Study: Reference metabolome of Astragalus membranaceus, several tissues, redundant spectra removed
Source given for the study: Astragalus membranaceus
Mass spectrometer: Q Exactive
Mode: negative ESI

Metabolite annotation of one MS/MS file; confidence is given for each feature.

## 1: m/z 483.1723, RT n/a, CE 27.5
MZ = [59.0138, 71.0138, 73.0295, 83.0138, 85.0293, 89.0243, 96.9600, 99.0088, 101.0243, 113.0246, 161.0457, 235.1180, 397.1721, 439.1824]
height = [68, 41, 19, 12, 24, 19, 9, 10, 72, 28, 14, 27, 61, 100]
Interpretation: Composition C19H31O14-; not identified further. Estimated probability 0.97.
Peak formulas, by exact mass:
  59.0138 C2H3O2-
  71.0138 C3H3O2-
  73.0295 C3H5O2-
  83.0138 C4H3O2-
  85.0293 C4H5O2-
  89.0243 C3H5O3-
  99.0088 C4H3O3-
  101.0243 C4H5O3-
  113.0246 C5H5O3-
  161.0457 C6H9O5-
  397.1721 C16H29O11- (C3H2O3 lost)
  439.1824 C18H31O12- (CO2 lost)

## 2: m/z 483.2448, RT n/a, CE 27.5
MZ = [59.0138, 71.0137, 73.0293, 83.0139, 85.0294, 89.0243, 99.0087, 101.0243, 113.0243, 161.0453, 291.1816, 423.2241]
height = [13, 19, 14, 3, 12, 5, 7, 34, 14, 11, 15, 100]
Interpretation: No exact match. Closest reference: 2-octoxy-6-[[(2S,3R,4S,5R)-3,4,5-trihydroxyoxan-2-yl]oxymethyl]oxane-3,4,5-triol, CCCCCCCCOC1OC(COC2OCC(O)C(O)C2O)C(O)C(O)C1O ([M+HCOO]- 469.2291), shifted by +14.0157 (+CH2). 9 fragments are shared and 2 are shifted. Likely C20H38O10, observed as [M+HCOO]-. Likely change: one more CH2 (methylated form or homolog).
Peak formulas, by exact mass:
  59.0138 C2H3O2-
  71.0137 C3H3O2-
  73.0293 C3H5O2-
  83.0139 C4H3O2-
  85.0294 C4H5O2-
  89.0243 C3H5O3-
  101.0243 C4H5O3-
  113.0243 C5H5O3-
  291.1816 C14H27O6-
  423.2241 C19H35O10- (C2H4O2 lost)

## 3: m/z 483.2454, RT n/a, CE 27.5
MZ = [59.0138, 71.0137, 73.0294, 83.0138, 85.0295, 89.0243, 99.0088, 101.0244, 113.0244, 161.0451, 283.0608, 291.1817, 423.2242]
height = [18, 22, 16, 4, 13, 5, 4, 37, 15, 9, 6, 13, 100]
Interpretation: Likely formula C19H36O10 ([M+CH3COO]-, ion C21H39O12-). Estimated probability 0.90.
Possible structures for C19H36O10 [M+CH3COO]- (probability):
  CCCCCCCCOC1OC(COC2OCC(O)C(O)C2O)C(O)C(O)C1O (0.10)
  none of these (0.90)
Peak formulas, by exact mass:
  59.0138 C2H3O2-
  71.0137 C3H3O2-
  73.0294 C3H5O2-
  85.0295 C4H5O2-
  89.0243 C3H5O3-
  99.0088 C4H3O3-
  101.0244 C4H5O3-
  113.0244 C5H5O3-
  161.0451 C6H9O5-
  291.1817 C14H27O6-
  423.2242 C19H35O10- (C2H4O2 lost)

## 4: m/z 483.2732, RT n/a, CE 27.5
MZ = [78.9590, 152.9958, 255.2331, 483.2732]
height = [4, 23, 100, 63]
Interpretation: Level 3: LPG 16:0 | C22H45O9P | [M-H]-.
Peak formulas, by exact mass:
  78.9590 O3P-
  152.9958 C3H6O5P-
  255.2331 C16H31O2-
  483.2732 C22H44O9P- precursor

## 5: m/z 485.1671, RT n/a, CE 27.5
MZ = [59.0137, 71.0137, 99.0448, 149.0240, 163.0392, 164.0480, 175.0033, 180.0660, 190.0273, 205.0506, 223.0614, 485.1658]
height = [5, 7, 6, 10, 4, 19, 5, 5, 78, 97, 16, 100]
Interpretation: Likely formula C22H30O12 ([M-H]-, ion C22H29O12-). Estimated probability 0.99.
Peak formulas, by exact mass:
  59.0137 C2H3O2-
  71.0137 C3H3O2-
  99.0448 C5H7O2-
  149.0240 C8H5O3-
  164.0480 C9H8O3-•
  190.0273 C10H6O4-•
  205.0506 C11H9O4-
  223.0614 C11H11O5-
  485.1658 C22H29O12- precursor

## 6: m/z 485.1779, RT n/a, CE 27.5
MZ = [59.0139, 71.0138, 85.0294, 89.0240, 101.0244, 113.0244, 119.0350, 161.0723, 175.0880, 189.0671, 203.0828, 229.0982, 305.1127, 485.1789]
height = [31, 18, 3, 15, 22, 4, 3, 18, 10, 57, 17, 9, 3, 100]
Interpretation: Likely formula C21H30N2O11 ([M-H]-, ion C21H29N2O11-). Estimated probability 0.92.
Peak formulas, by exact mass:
  59.0139 C2H3O2-
  71.0138 C3H3O2-
  85.0294 C4H5O2-
  89.0240 C3H5O3-
  101.0244 C4H5O3-
  113.0244 C5H5O3-
  119.0350 C4H7O4-
  161.0723 C9H9N2O-
  175.0880 C10H11N2O-
  189.0671 C10H9N2O2-
  203.0828 C11H11N2O2-
  229.0982 C13H13N2O2-
  485.1789 C21H29N2O11- precursor

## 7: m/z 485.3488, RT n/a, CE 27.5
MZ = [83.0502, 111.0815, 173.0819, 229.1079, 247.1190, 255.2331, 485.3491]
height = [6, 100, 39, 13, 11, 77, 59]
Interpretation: Composition C27H49O7-; not identified further. Estimated probability 0.99.
Peak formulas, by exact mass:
  83.0502 C5H7O-
  111.0815 C7H11O-
  173.0819 C8H13O4-
  229.1079 C11H17O5-
  247.1190 C11H19O6-
  255.2331 C16H31O2-
  485.3491 C27H49O7- precursor

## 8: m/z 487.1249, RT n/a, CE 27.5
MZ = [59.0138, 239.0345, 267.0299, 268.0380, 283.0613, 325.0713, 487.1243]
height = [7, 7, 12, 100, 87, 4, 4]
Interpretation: Likely formula C24H24O11 ([M-H]-, ion C24H23O11-). Estimated probability 0.99.
Possible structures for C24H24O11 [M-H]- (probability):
  COc1ccc(-c2coc3cc(OC4OC(CO)C(O)C(O)C4OC(C)=O)cc(O)c3c2=O)cc1 (in silico) (0.11)
  COc1ccc(-c2coc3cc(OC4OC(COC(C)=O)C(O)C(O)C4O)cc(O)c3c2=O)cc1 (in silico) (0.04)
  none of these (0.85)
Peak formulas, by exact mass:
  59.0138 C2H3O2-
  268.0380 C15H8O5-•
  283.0613 C16H11O5-
  487.1243 C24H23O11- precursor
